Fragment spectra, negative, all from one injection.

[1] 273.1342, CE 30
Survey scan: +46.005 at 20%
57.0347 (16, C3H5O-), 59.0139 (100, C2H3O2-), 87.0086 (25, C3H3O3-), 129.8764 (15), 213.0767 (70, C10H13O5- (C3H8O lost)), 273.1355 (54, C13H21O6- (precursor))
Interpretation: Composition C13H21O6-; not identified further. Elutes at 51 s.

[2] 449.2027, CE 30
59.0140 (100, C2H3O2-), 87.0086 (79, C3H3O3-), 236.0788 (85)
Interpretation: Composition C20H33O11-; not identified further. This ion alone may not settle the call. Elutes at 33 s.

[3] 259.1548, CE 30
57.0346 (18, C3H5O-), 59.0139 (65, C2H3O2-), 73.0295 (14, C3H5O2-), 87.0085 (100, C3H3O3-), 99.0450 (24, C5H7O2-), 111.0813 (15, C7H11O-), 143.0709 (13, C7H11O3-), 259.1566 (36, C13H23O5- (precursor))
Interpretation: Composition C13H23O5-; not identified further. Elutes at 63 s.

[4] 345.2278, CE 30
59.0139 (100, C2H3O2-), 87.0086 (48, C3H3O3-), 97.0651 (22, C6H9O-), 113.0608 (30, C6H9O2-), 113.1418 (23)
Interpretation: Composition C18H33O6-; not identified further. Elutes at 31 s.

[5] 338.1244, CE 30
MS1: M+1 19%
51.9308 (5), 59.0138 (66, C2H3O2-), 71.0138 (11, C3H3O2-), 73.0296 (12, C3H5O2-), 101.0243 (59, C4H5O3-), 113.0244 (13, C5H5O3-), 116.0505 (78, C8H6N-), 161.0453 (24, C6H9O5-), 186.0573 (6), 278.1034 (100, C14H16NO5- (C2H4O2 lost)), 278.1407 (7)
Interpretation: Composition C16H20NO7-; not identified further. Elutes at 45 s.

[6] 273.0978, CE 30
59.0138 (100, C2H3O2-), 85.8799 (15), 87.0087 (40, C3H3O3-), 165.8924 (14), 213.0776 (59, C10H13O5- (C2H4O2 lost)), 265.8523 (15), 268.7783 (15), 273.0999 (35, C12H17O7- (precursor))
Interpretation: Composition C12H17O7-; not identified further. Elutes at 50 s.

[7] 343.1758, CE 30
50.9343 (12), 59.0139 (100, C2H3O2-), 87.0087 (16, C3H3O3-), 110.9655 (13), 278.2439 (13)
Interpretation: Composition C17H27O7-; not identified further. Elutes at 56 s.

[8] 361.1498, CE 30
59.0138 (100, C2H3O2-), 73.0298 (21, C3H5O2-), 97.0658 (25, C6H9O-)
Interpretation: Composition C16H25O9-; not identified further. Elutes at 62 s.

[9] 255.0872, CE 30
58.0178 (65), 68.9399 (64), 87.0087 (76, C3H3O3-), 173.0450 (100, C7H9O5- (C5H6O lost))
Interpretation: Composition C12H15O6-; not identified further. Elutes at 36 s.

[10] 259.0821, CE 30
52.9739 (14), 59.0137 (70, C2H3O2-), 70.9943 (13), 73.0298 (14, C3H5O2-), 87.0086 (100, C3H3O3-), 99.0447 (16, C5H7O2-), 259.0837 (23, C11H15O7- (precursor))
Interpretation: Composition C11H15O7-; not identified further. Elutes at 67 s.

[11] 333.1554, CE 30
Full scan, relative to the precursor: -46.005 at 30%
59.0138 (100, C2H3O2-), 61.9884 (12), 73.0297 (8, C3H5O2-), 78.0905 (7), 87.0087 (34, C3H3O3-), 95.0501 (13, C6H7O-), 102.8972 (7), 113.0611 (22, C6H9O2-), 273.1360 (13), 333.1533 (20, C15H25O8- (precursor))
Interpretation: Composition C15H25O8-; not identified further. Elutes at 71 s.

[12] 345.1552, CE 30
59.0137 (100, C2H3O2-), 87.0088 (18, C3H3O3-), 113.0605 (11, C6H9O2-), 189.0558 (9, C11H9O3-), 192.2069 (9), 273.1543 (9), 345.1555 (14, C16H25O8- (precursor))
Interpretation: Composition C16H25O8-; not identified further. Elutes at 56 s.

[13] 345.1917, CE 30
57.0346 (20, C3H5O-), 59.0138 (100, C2H3O2-), 61.9890 (12), 85.9714 (11), 87.0091 (49, C3H3O3-), 97.0659 (15, C6H9O-), 113.0617 (15, C6H9O2-), 335.8082 (11)
Interpretation: Composition C17H29O7-; not identified further. Elutes at 71 s.

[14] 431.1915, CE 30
59.0137 (100, C2H3O2-), 67.0133 (16), 87.0086 (41, C3H3O3-), 97.0667 (21, C6H9O-), 113.0604 (20, C6H9O2-), 143.0720 (24, C7H11O3-)
Interpretation: Composition C20H31O10-; not identified further. Elutes at 65 s.

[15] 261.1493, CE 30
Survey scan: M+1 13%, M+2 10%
59.0026 (5), 59.0139 (21, C2H3O2-), 87.0083 (6, C3H3O3-), 152.0477 (100, C8H8O3-•), 261.1479 (12, C16H21O3- (precursor))
Interpretation: Composition C16H21O3-; not identified further. Elutes at 68 s.

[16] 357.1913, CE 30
59.0138 (100, C2H3O2-), 87.0088 (33, C3H3O3-), 169.9888 (19), 286.0758 (18)
Interpretation: Composition C18H29O7-; not identified further. Elutes at 60 s.

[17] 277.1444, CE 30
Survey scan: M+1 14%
59.0140 (15, C2H3O2-), 85.0259 (5), 205.1598 (100, C14H21O- (C2O3 lost)), 217.1075 (8), 233.1548 (88, C15H21O2- (CO2 lost)), 277.1452 (55, C16H21O4- (precursor))
Interpretation: C16H21O4-; most likely C16H22O4 as [M-H]-. No structure assigned. Elutes at 61 s.
Candidates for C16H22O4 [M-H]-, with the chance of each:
- 0.12 CC1(C)CCCC2(C)C3C(=CCC12)C(=O)OC3OC=O
- 0.03 Octyl hydrogen phthalate, CCCCCCCCOC(=O)c1ccccc1C(=O)O
- 0.03 CC1=C(C(=O)C(=O)O)C(C)(C=O)CC2CC(C)(C)CC12
- 0.82 something else

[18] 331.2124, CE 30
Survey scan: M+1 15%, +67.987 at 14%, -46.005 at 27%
57.0350 (5, C3H5O-), 59.0138 (100, C2H3O2-), 87.0093 (8, C3H3O3-), 97.0661 (4, C6H9O-), 249.1514 (8), 271.1179 (5), 271.1909 (28, C15H27O4- (C2H4O2 lost))
Interpretation: Composition C17H31O6-; not identified further. Elutes at 50 s.

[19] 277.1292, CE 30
59.0139 (100, C2H3O2-), 139.8783 (38), 217.1084 (62, C10H17O5- (C2H4O2 lost))
Interpretation: Composition C12H21O7-; not identified further. Elutes at 33 s.

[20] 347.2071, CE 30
50.0516 (17), 59.0138 (100, C2H3O2-), 87.0090 (26, C3H3O3-), 87.1190 (13), 99.0455 (15, C5H7O2-), 109.0985 (15), 129.0926 (76, C7H13O2-), 223.8869 (15), 229.1075 (17, C11H17O5-), 265.1488 (18), 287.1173 (22), 287.1878 (37), 292.3531 (14), 293.0703 (18)
Interpretation: Composition C17H31O7-; not identified further. Elutes at 68 s.

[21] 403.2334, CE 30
59.0139 (100, C2H3O2-), 113.0607 (24, C6H9O2-), 122.0204 (23), 259.7494 (22), 377.9059 (22)
Interpretation: Composition C20H35O8-; not identified further. Elutes at 64 s.

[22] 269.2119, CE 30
59.0140 (13, C2H3O2-), 73.0297 (14, C3H5O2-), 238.1250 (10), 249.1028 (9), 269.2128 (100, C16H29O3- (precursor))
Interpretation: Composition C16H29O3-; not identified further. Elutes at 66 s.

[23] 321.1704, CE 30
57.0346 (64, C3H5O-), 59.0139 (96, C2H3O2-), 95.0503 (30, C6H7O-), 97.0659 (40, C6H9O-), 99.0090 (100, C4H3O3-), 113.0607 (47, C6H9O2-), 221.1545 (64, C14H21O2-)
Interpretation: Composition C18H25O5-; not identified further. Elutes at 71 s.

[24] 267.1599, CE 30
185.1184 (100, C10H17O3- (C5H6O lost)), 195.0430 (44), 223.1707 (63, C14H23O2- (CO2 lost)), 267.1604 (90, C15H23O4- (precursor))
Interpretation: Composition C15H23O4-; not identified further. Elutes at 51 s.

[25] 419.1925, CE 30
57.0345 (38, C3H5O-), 59.0137 (100, C2H3O2-), 73.0296 (34, C3H5O2-), 87.0088 (27, C3H3O3-), 97.0661 (44, C6H9O-), 113.0607 (58, C6H9O2-), 245.2550 (19), 258.9687 (19), 317.2480 (21), 419.1915 (28, C19H31O10- (precursor))
Interpretation: Composition C19H31O10-; not identified further. Elutes at 70 s.

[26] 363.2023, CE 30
57.0349 (26, C3H5O-), 59.0138 (100, C2H3O2-), 87.0088 (21, C3H3O3-), 99.0452 (23, C5H7O2-), 153.9553 (19)
Interpretation: Composition C17H31O8-; not identified further. Elutes at 63 s.

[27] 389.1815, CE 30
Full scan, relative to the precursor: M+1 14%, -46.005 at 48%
57.0345 (8, C3H5O-), 59.0138 (100, C2H3O2-), 61.9883 (8), 73.0292 (5, C3H5O2-), 87.0086 (21, C3H3O3-), 97.0656 (6, C6H9O-), 99.0450 (8, C5H7O2-), 112.9855 (6), 113.0606 (8, C6H9O2-), 127.0400 (4), 139.0763 (4, C8H11O2-), 143.0715 (7, C7H11O3-), 145.0509 (4), 329.1605 (10, C16H25O7- (C2H4O2 lost))
Interpretation: Composition C18H29O9-; not identified further. Elutes at 33 s.

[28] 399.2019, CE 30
59.0139 (100, C2H3O2-), 63.9855 (27), 87.0090 (30, C3H3O3-), 113.0609 (24, C6H9O2-)
Interpretation: Composition C20H31O8-; not identified further. Elutes at 30 s.

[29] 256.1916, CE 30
58.0298 (53, C2H4NO-), 59.0138 (28, C2H3O2-), 62.0214 (14), 63.0526 (13), 79.9572 (20), 140.1079 (77, C8H14NO-), 143.9019 (20), 198.1498 (100, C11H20NO2- (C3H6O lost))
Interpretation: Composition C14H26NO3-; not identified further. Elutes at 51 s.

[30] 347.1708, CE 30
59.0138 (100, C2H3O2-), 99.0456 (19, C5H7O2-), 129.0925 (29, C7H13O2-), 139.0760 (19, C8H11O2-), 265.1471 (28), 347.1698 (22, C16H27O8- (precursor))
Interpretation: Composition C16H27O8-; not identified further. Elutes at 62 s.

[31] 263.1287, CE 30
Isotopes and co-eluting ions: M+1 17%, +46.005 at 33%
59.0137 (86, C2H3O2-), 87.0449 (100, C4H7O2-), 124.0529 (24, C7H8O2-•), 126.0639 (14), 161.0648 (15), 193.1239 (57, C12H17O2- (C3H2O2 lost)), 219.1018 (16, C13H15O3- (C2H4O lost)), 263.1324 (23)
Interpretation: Composition C15H19O4-; not identified further. Elutes at 48 s.

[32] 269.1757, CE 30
87.0087 (26, C3H3O3-), 143.0716 (30, C7H11O3-), 225.1493 (33, C13H21O3- (C2H4O lost)), 266.1590 (26), 269.1760 (100, C15H25O4- (precursor))
Interpretation: Composition C15H25O4-; not identified further. Elutes at 70 s.
Candidates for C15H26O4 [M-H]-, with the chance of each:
- 0.11 plakortide L, CCCC=CC1(CC)CC(CC)C(CC(=O)O)OO1
- 0.89 something else

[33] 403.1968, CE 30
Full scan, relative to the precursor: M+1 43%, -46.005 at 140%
51.9190 (21), 57.0347 (20, C3H5O-), 59.0137 (100, C2H3O2-), 60.9321 (27), 87.0090 (27, C3H3O3-), 97.0657 (41, C6H9O-), 99.0452 (32, C5H7O2-), 113.0612 (33, C6H9O2-), 181.8047 (22), 279.3441 (24), 403.2010 (44, C19H31O9- (precursor))
Interpretation: Composition C19H31O9-; not identified further. Elutes at 68 s.

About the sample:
Species: Caenorhabditis elegans
Instrument: Thermo Orbitrap ID-X Tribrid
Study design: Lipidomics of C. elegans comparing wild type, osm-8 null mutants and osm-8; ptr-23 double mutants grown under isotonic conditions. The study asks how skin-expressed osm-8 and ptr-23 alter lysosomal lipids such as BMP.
Sample metadata: time: day 1 adult; method: negative mode lipidomics, C18; genotype: osm-8(dr170) mutant; material: whole worms (day 1 adults); medium: NGM plates with OP50, 51 mM NaCl
Title: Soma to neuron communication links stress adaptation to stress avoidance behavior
